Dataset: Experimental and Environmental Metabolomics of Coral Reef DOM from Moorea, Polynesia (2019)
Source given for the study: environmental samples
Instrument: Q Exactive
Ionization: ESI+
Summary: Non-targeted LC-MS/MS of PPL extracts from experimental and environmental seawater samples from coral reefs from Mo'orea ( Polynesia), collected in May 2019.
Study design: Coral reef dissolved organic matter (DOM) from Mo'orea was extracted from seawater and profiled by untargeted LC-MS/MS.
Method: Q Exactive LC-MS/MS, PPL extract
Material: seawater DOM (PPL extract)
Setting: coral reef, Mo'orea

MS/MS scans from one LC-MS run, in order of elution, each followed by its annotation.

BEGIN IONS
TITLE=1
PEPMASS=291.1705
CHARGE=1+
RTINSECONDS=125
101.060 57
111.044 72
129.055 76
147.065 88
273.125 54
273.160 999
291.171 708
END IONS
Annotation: The ion is C16H23N2O3+.
Structure candidates for C16H22N2O3 [M+H]+, most likely first: Procaterol, CCC(NC(C)C)C(O)c1ccc(O)c2nc(O)ccc12 (0.24) | not listed (0.76)
Peaks: 101.060 C5H9O2+ (loss of C11H14N2O) | 111.044 C6H7O2+ (loss of C10H16N2O) | 129.055 C6H9O3+ (loss of C10H14N2) | 273.160 C16H21N2O2+ (loss of H2O) | 291.171 C16H23N2O3+ (precursor)

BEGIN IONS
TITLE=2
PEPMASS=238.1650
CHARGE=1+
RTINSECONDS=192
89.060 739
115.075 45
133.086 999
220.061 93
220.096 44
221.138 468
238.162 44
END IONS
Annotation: The ion is C10H24NO5+.
Peaks: 89.060 C4H9O2+ (loss of C6H15NO3) | 115.075 C6H11O2+ (loss of C4H13NO3) | 133.086 C6H13O3+ (loss of C4H11NO2) | 221.138 C10H21O5+ (loss of NH3)

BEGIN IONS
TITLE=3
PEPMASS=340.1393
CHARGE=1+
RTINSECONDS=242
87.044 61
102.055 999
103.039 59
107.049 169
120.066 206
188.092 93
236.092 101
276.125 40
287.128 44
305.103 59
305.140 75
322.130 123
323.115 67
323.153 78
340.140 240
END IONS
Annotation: The ion is C16H22NO7+.
Peaks: 87.044 C4H7O2+ | 102.055 C4H8NO2+ | 103.039 C4H7O3+ | 107.049 C7H7O+ | 120.066 C4H10NO3+ | 188.092 C8H14NO4+ (loss of C8H8O3) | 236.092 C12H14NO4+ (loss of C4H8O3) | 305.103 C16H17O6+ (loss of H2O + NH3) | 340.140 C16H22NO7+ (precursor)

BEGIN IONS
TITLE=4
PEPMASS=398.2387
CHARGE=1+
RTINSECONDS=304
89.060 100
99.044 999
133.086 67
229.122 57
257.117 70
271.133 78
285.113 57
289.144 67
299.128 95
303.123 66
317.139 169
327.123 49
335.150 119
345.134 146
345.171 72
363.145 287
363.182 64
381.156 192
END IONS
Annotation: Ion C17H36NO9+, likely [M+NH4]+ of C17H32O9; structure open.
Structure candidates for C17H32O9 [M+NH4]+, most likely first: C=CC(=O)OCCOCCOCCOCCOCCOCCOCCO (0.44) | not listed (0.56)
Peaks: 89.060 C4H9O2+ | 99.044 C5H7O2+ | 133.086 C6H13O3+

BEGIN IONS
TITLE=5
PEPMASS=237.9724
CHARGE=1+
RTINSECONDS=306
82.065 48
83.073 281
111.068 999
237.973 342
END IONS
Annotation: Unassigned.

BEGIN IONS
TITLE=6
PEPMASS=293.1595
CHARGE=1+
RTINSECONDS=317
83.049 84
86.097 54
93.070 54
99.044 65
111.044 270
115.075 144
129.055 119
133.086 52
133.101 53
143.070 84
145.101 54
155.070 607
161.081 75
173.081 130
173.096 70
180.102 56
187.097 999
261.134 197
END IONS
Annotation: Ion C13H25O7+, likely [M+H]+ of C13H24O7; structure open.
Peaks: 83.049 C5H7O+ | 93.070 C7H9+ | 99.044 C5H7O2+ (loss of C8H18O5) | 111.044 C6H7O2+ (loss of C7H18O5) | 115.075 C6H11O2+ (loss of C7H14O5) | 129.055 C6H9O3+ (loss of C7H16O4) | 133.086 C6H13O3+ (loss of C7H12O4) | 133.101 C10H13+ (loss of C3H12O7) | 143.070 C7H11O3+ (loss of C6H14O4) | 145.101 C11H13+ (loss of C2H12O7) | 155.070 C8H11O3+ (loss of C5H14O4) | 161.081 C7H13O4+ (loss of C6H12O3) | 173.081 C8H13O4+ (loss of C5H12O3) | 173.096 C12H13O+ (loss of CH12O6) | 187.097 C9H15O4+ (loss of C4H10O3) | 261.134 C12H21O6+ (loss of CH4O)

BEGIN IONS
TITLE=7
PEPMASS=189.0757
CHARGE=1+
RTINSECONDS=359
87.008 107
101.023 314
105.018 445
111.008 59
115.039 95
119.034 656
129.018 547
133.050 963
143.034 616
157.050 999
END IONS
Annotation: The ion is C8H13O5+. Class: Keto acids and derivatives.
Structure candidates for C8H12O5 [M+H]+, most likely first: 1-O-ethyl 5-O-methyl 3-oxopentanedioate, CCOC(=O)CC(=O)CC(=O)OC (0.23) | 1-O-ethyl 3-O-methyl 2-acetylpropanedioate, CCOC(=O)C(C(C)=O)C(=O)OC (0.10) | not listed (0.67)
Peaks: 87.008 C3H3O3+ (loss of C5H10O2) | 101.023 C4H5O3+ (loss of C4H8O2) | 105.018 C3H5O4+ (loss of C5H8O) | 111.008 C5H3O3+ (loss of C3H10O2) | 115.039 C5H7O3+ (loss of C3H6O2) | 119.034 C4H7O4+ (loss of C4H6O) | 129.018 C5H5O4+ (loss of C3H8O) | 133.050 C5H9O4+ (loss of C3H4O) | 143.034 C6H7O4+ (loss of C2H6O) | 157.050 C7H9O4+ (loss of CH4O)

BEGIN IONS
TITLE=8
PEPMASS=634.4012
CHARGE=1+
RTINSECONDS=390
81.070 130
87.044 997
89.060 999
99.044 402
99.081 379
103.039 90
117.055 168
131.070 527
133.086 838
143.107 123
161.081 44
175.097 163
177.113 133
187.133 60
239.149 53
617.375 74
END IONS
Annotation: Ion C28H60NO14+, likely [M+NH4]+ of C28H56O14; structure open.
Peaks: 81.070 C6H9+ | 87.044 C4H7O2+ | 89.060 C4H9O2+ | 99.044 C5H7O2+ | 99.081 C6H11O+ | 103.039 C4H7O3+ | 117.055 C5H9O3+ | 131.070 C6H11O3+ | 133.086 C6H13O3+ | 143.107 C8H15O2+ | 161.081 C7H13O4+ | 175.097 C8H15O4+ | 177.113 C8H17O4+ | 187.133 C10H19O3+ | 239.149 C10H23O6+ | 617.375 C28H57O14+ (loss of NH3)

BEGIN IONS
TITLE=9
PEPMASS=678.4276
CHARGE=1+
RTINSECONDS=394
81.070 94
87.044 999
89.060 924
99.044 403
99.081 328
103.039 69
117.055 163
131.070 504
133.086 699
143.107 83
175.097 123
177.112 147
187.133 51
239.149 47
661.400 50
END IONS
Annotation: Ion C30H64NO15+, likely [M+NH4]+ of C30H60O15; structure open.
Peaks: 81.070 C6H9+ | 87.044 C4H7O2+ | 89.060 C4H9O2+ | 99.044 C5H7O2+ | 99.081 C6H11O+ | 103.039 C4H7O3+ | 117.055 C5H9O3+ | 131.070 C6H11O3+ | 133.086 C6H13O3+ | 143.107 C8H15O2+ | 175.097 C8H15O4+ | 177.112 C8H17O4+ | 187.133 C10H19O3+ | 239.149 C10H23O6+ | 661.400 C30H61O15+ (loss of NH3)

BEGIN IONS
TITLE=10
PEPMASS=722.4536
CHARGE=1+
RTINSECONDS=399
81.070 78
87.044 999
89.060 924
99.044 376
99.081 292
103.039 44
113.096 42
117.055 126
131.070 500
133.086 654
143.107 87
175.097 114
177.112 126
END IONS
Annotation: Ion C32H68NO16+, likely [M+NH4]+ of C32H64O16; structure open.
Peaks: 81.070 C6H9+ | 87.044 C4H7O2+ | 89.060 C4H9O2+ | 99.044 C5H7O2+ | 99.081 C6H11O+ | 103.039 C4H7O3+ | 113.096 C7H13O+ | 117.055 C5H9O3+ | 131.070 C6H11O3+ | 133.086 C6H13O3+ | 143.107 C8H15O2+ | 175.097 C8H15O4+ | 177.112 C8H17O4+

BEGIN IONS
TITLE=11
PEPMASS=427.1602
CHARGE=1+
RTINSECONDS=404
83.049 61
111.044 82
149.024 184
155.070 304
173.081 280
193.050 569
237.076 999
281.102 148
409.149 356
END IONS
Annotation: Ion C20H27O10+, likely [M+H]+ of C20H26O10; structure open.
Peaks: 83.049 C5H7O+ | 111.044 C6H7O2+ | 149.024 C8H5O3+ | 155.070 C8H11O3+ | 173.081 C8H13O4+ | 193.050 C10H9O4+ | 237.076 C12H13O5+ (loss of C8H14O5) | 281.102 C14H17O6+ (loss of C6H10O4) | 409.149 C20H25O9+ (loss of H2O)

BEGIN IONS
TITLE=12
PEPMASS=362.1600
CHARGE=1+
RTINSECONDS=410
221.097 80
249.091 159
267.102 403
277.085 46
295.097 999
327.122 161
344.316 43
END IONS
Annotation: Ion C19H24NO6+, likely [M+NH4]+ of C19H20O6; structure open.
Peaks: 221.097 C16H13O+ (loss of C3H11NO5) | 249.091 C17H13O2+ (loss of C2H11NO4) | 267.102 C17H15O3+ (loss of C2H9NO3) | 295.097 C18H15O4+ (loss of CH9NO2) | 327.122 C19H19O5+ (loss of H2O + NH3)

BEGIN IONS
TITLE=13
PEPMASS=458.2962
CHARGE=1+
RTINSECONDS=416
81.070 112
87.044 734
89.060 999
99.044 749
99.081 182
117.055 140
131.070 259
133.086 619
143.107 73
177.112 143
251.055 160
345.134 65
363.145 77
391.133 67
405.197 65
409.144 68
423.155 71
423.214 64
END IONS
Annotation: Ion C20H44NO10+, likely [M+NH4]+ of C20H40O10; structure open.
Peaks: 81.070 C6H9+ | 87.044 C4H7O2+ | 89.060 C4H9O2+ | 99.044 C5H7O2+ | 99.081 C6H11O+ | 117.055 C5H9O3+ | 131.070 C6H11O3+ | 133.086 C6H13O3+ | 143.107 C8H15O2+ | 177.112 C8H17O4+

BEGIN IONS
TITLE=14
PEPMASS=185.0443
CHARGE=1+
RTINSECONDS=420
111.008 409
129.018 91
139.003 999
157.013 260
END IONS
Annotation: The ion is C8H9O5+.
Peaks: 111.008 C5H3O3+ (loss of C3H6O2) | 129.018 C5H5O4+ (loss of C3H4O) | 157.013 C6H5O5+ (loss of C2H4)

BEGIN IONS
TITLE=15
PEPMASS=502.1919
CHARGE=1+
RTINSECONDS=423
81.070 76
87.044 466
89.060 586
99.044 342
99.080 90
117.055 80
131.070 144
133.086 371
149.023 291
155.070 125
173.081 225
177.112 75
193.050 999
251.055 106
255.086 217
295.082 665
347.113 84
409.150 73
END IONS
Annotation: Ion C22H32NO12+, likely [M+NH4]+ of C22H28O12; structure open. Class: Carboxylic acids and derivatives.
Peaks: 81.070 C6H9+ | 87.044 C4H7O2+ | 89.060 C4H9O2+ | 99.044 C5H7O2+ | 99.080 C6H11O+ | 117.055 C5H9O3+ | 131.070 C6H11O3+ | 133.086 C6H13O3+ | 149.023 C8H5O3+ | 155.070 C8H11O3+ | 173.081 C8H13O4+ | 177.112 C8H17O4+ | 193.050 C10H9O4+ | 251.055 C12H11O6+ | 255.086 C12H15O6+ | 295.082 C14H15O7+ | 409.150 C20H25O9+ (loss of C2H7NO3)

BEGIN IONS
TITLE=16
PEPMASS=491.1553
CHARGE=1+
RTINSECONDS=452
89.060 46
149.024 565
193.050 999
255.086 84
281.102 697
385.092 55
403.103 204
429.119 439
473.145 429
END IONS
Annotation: The ion is C24H27O11+. Class: Carboxylic acids and derivatives.
Peaks: 89.060 C4H9O2+ | 149.024 C8H5O3+ | 193.050 C10H9O4+ | 255.086 C12H15O6+ | 281.102 C14H17O6+ | 385.092 C20H17O8+ (loss of C4H10O3) | 403.103 C20H19O9+ (loss of C4H8O2) | 429.119 C22H21O9+ (loss of C2H6O2) | 473.145 C24H25O10+ (loss of H2O)

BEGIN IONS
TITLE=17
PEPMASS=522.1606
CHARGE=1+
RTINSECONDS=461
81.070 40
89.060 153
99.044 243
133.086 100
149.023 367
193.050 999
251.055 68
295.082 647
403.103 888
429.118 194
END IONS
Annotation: Ion C24H28NO12+, likely [M+NH4]+ of C24H24O12; structure open.
Peaks: 81.070 C6H9+ | 89.060 C4H9O2+ | 99.044 C5H7O2+ | 133.086 C6H13O3+ | 149.023 C8H5O3+ | 193.050 C10H9O4+ | 251.055 C12H11O6+ | 295.082 C14H15O7+ | 403.103 C20H19O9+ (loss of C4H9NO3) | 429.118 C22H21O9+ (loss of C2H7NO3)

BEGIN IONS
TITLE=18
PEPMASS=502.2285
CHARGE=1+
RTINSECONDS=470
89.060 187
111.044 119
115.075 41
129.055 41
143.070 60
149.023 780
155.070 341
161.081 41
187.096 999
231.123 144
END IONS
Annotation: Ion C23H36NO11+, likely [M+NH4]+ of C23H32O11; structure open.
Peaks: 89.060 C4H9O2+ | 111.044 C6H7O2+ | 115.075 C6H11O2+ | 129.055 C6H9O3+ | 143.070 C7H11O3+ | 149.023 C8H5O3+ | 155.070 C8H11O3+ | 161.081 C7H13O4+ | 187.096 C9H15O4+ | 231.123 C11H19O5+

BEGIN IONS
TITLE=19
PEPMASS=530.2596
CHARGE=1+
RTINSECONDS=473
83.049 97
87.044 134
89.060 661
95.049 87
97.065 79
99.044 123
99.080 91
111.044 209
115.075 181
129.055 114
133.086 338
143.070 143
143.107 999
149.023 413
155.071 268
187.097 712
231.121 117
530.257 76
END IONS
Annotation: Ion C25H40NO11+, likely [M+NH4]+ of C25H36O11; structure open.
Peaks: 83.049 C5H7O+ | 87.044 C4H7O2+ | 89.060 C4H9O2+ | 95.049 C6H7O+ | 97.065 C6H9O+ | 99.044 C5H7O2+ | 99.080 C6H11O+ | 111.044 C6H7O2+ | 115.075 C6H11O2+ | 129.055 C6H9O3+ | 133.086 C6H13O3+ | 143.070 C7H11O3+ | 143.107 C8H15O2+ | 149.023 C8H5O3+ | 155.071 C8H11O3+ | 187.097 C9H15O4+ | 530.257 C25H40NO11+ (precursor)

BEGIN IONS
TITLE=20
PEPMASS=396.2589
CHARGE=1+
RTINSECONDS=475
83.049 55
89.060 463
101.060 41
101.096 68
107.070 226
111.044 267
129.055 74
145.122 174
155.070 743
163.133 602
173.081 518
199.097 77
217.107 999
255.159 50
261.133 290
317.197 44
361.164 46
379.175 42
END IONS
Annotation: Ion C18H38NO8+, likely [M+NH4]+ of C18H34O8; structure open.
Structure candidates for C18H34O8 [M+NH4]+, most likely first: CCCCOCCOCCOC(=O)CCCCC(=O)OCCOCCO (in silico) (0.19) | not listed (0.81)
Peaks: 83.049 C5H7O+ | 89.060 C4H9O2+ | 101.060 C5H9O2+ | 101.096 C6H13O+ | 107.070 C4H11O3+ | 111.044 C6H7O2+ | 129.055 C6H9O3+ | 145.122 C8H17O2+ | 155.070 C8H11O3+ | 163.133 C8H19O3+ | 173.081 C8H13O4+ | 199.097 C10H15O4+ (loss of C8H23NO4) | 217.107 C10H17O5+ (loss of C8H21NO3)
